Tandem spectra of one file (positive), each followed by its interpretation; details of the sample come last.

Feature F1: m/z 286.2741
* mz=104.0714 intensity=11 ann=C4H10NO2+ (loss of C13H26)
* mz=107.0848 intensity=8 ann=C8H11+ (loss of C9H25NO2)
* mz=135.1174 intensity=5 ann=C10H15+ (loss of C7H21NO2)
* mz=158.0838 intensity=6
* mz=200.2375 intensity=7 ann=C13H30N+ (loss of C4H6O2)
* mz=201.2477 intensity=6
* mz=251.1534 intensity=9
* mz=251.2064 intensity=6
* mz=254.2461 intensity=7 ann=C16H32NO+ (loss of CH4O)
* mz=286.2741 intensity=100 ann=C17H36NO2+ precursor
-> The ion is C17H36NO2+. Confidence 0.93. RT = 393 s

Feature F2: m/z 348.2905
* mz=91.0553 intensity=2 ann=C7H7+
* mz=93.0698 intensity=3 ann=C7H9+
* mz=103.0543 intensity=7 ann=C8H7+
* mz=104.0565 intensity=2
* mz=121.0654 intensity=90 ann=C8H9O+
* mz=122.0683 intensity=10
* mz=137.1329 intensity=2
* mz=138.0909 intensity=26 ann=C8H12NO+
* mz=139.0969 intensity=4
* mz=211.2054 intensity=1
* mz=228.2333 intensity=3 ann=C14H30NO+ (loss of C8H8O)
* mz=229.2336 intensity=1
* mz=254.2442 intensity=2
* mz=348.2900 intensity=100 ann=C22H38NO2+ precursor
-> [M+H]+ of C22H37NO2; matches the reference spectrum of CCCCCCCCCCCCCC(=O)NCCc1ccc(O)cc1. Chain isomers are possible. RT = 427 s

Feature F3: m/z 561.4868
* mz=109.1003 intensity=17 ann=C8H13+
* mz=147.1165 intensity=17 ann=C11H15+
* mz=149.1316 intensity=12 ann=C11H17+
* mz=151.1114 intensity=11 ann=C10H15O+
* mz=163.1482 intensity=11 ann=C12H19+
* mz=175.1473 intensity=16 ann=C13H19+
* mz=179.1429 intensity=17 ann=C12H19O+
* mz=207.1736 intensity=11 ann=C14H23O+
* mz=245.2257 intensity=50 ann=C18H29+
* mz=263.2373 intensity=100 ann=C18H31O+
* mz=264.2396 intensity=19
* mz=281.2480 intensity=24 ann=C18H33O2+
* mz=543.4767 intensity=17 ann=C36H63O3+ (loss of H2O)
* mz=561.4861 intensity=47 ann=C36H65O4+ precursor
-> The ion is C36H65O4+. Likely class: Fatty Acyls. Confidence 1.00. RT = 486 s

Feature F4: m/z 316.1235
* mz=95.0861 intensity=5 ann=C7H11+
* mz=103.0551 intensity=7 ann=C8H7+
* mz=105.0323 intensity=2
* mz=105.0701 intensity=90 ann=C8H9+
* mz=106.0730 intensity=7
* mz=122.0968 intensity=18 ann=C8H12N+ (loss of C8H12Cl2O)
* mz=123.0810 intensity=3
* mz=123.1006 intensity=3
* mz=149.0589 intensity=3
* mz=244.1684 intensity=3
* mz=280.1468 intensity=23 ann=C16H23ClNO+ (loss of HCl)
* mz=281.1512 intensity=6
* mz=282.1434 intensity=6
* mz=316.1225 intensity=100 ann=C16H24Cl2NO+ precursor
-> C16H24Cl2NO+; most likely C16H23Cl2NO as [M+H]+. No structure assigned. Confidence 0.95. RT = 268 s.
Candidates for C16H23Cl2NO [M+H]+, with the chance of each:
- O=C(CCCCCCC(Cl)Cl)NCCc1ccccc1 (in silico) (14%)
- something else (86%)

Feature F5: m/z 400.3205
* mz=91.0531 intensity=5 ann=C7H7+
* mz=93.0710 intensity=4 ann=C7H9+
* mz=95.0852 intensity=4 ann=C7H11+
* mz=103.0564 intensity=8
* mz=107.0872 intensity=9
* mz=121.0648 intensity=94 ann=C8H9O+
* mz=122.0688 intensity=11
* mz=138.0918 intensity=18 ann=C8H12NO+
* mz=164.0706 intensity=8 ann=C9H10NO2+
* mz=220.1299 intensity=4
* mz=263.2318 intensity=6
* mz=288.1968 intensity=7 ann=C18H26NO2+ (loss of C8H16)
* mz=288.2204 intensity=9
* mz=400.3211 intensity=100 ann=C26H42NO2+ precursor
-> C26H42NO2+; most likely C26H41NO2 as [M+H]+. No structure assigned. Likely class: Phenols. Confidence 0.76. RT = 465 s

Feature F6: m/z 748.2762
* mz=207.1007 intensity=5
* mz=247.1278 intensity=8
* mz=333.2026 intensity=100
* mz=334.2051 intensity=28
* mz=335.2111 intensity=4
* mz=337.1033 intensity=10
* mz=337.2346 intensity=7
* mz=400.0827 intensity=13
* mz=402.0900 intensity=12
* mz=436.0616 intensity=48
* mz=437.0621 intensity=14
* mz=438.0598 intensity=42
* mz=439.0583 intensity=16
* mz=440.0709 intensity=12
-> Not annotated. RT = 385 s

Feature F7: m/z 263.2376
* mz=95.0843 intensity=15
* mz=109.1010 intensity=35 ann=C8H13+ (loss of C10H18O)
* mz=121.1032 intensity=14
* mz=133.0993 intensity=11
* mz=135.1175 intensity=21 ann=C10H15+ (loss of C8H16O)
* mz=147.1142 intensity=16
* mz=161.1349 intensity=14
* mz=163.1479 intensity=12 ann=C12H19+ (loss of C6H12O)
* mz=165.1639 intensity=13 ann=C12H21+ (loss of C6H10O)
* mz=175.1474 intensity=13 ann=C13H19+ (loss of C5H12O)
* mz=179.1789 intensity=17 ann=C13H23+ (loss of C5H8O)
* mz=245.2268 intensity=58 ann=C18H29+ (loss of H2O)
* mz=246.2304 intensity=16
* mz=263.2363 intensity=100 ann=C18H31O+ precursor
-> The ion is C18H31O+. Likely class: Fatty Acyls. Confidence 1.00. RT = 487 s

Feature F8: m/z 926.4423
* mz=154.1224 intensity=4 ann=C9H16NO+
* mz=239.0319 intensity=5
* mz=277.0839 intensity=6
* mz=281.1310 intensity=7
* mz=359.1601 intensity=8
* mz=409.2032 intensity=6
* mz=503.1929 intensity=4
* mz=553.2303 intensity=4
* mz=613.3027 intensity=5
* mz=794.3320 intensity=4
* mz=876.4071 intensity=6 ann=C43H66N5O8S3+ (loss of CH6O2)
* mz=880.4511 intensity=6
* mz=908.4343 intensity=8 ann=C44H70N5O9S3+ (loss of H2O)
* mz=926.4451 intensity=100 ann=C44H72N5O10S3+ precursor
-> Hoiamide A, CCCC(C)C(O)C(C)C1OC(=O)C(C(C)O)NC(=O)C(C(C)C)OC(=O)C(C)C(O)C(C(C)CC)NC(=O)C2(C)CSC(=N2)C2(C)CSC(=N2)c2csc(n2)CC(OC)C1C; C44H71N5O10S3, [M+H]+. No standard was run. Confidence 0.91. RT = 482 s.
Candidates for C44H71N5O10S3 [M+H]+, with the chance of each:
- Hoiamide A, CCCC(C)C(O)C(C)C1OC(=O)C(C(C)O)NC(=O)C(C(C)C)OC(=O)C(C)C(O)C(C(C)CC)NC(=O)C2(C)CSC(=N2)C2(C)CSC(=N2)c2csc(n2)CC(OC)C1C (91%)
- something else (9%)

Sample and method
Organism or sample type: Cyanobacteria
Mass spectrometer: maXis
Project: Cyanobacteria Plate 32 33 34
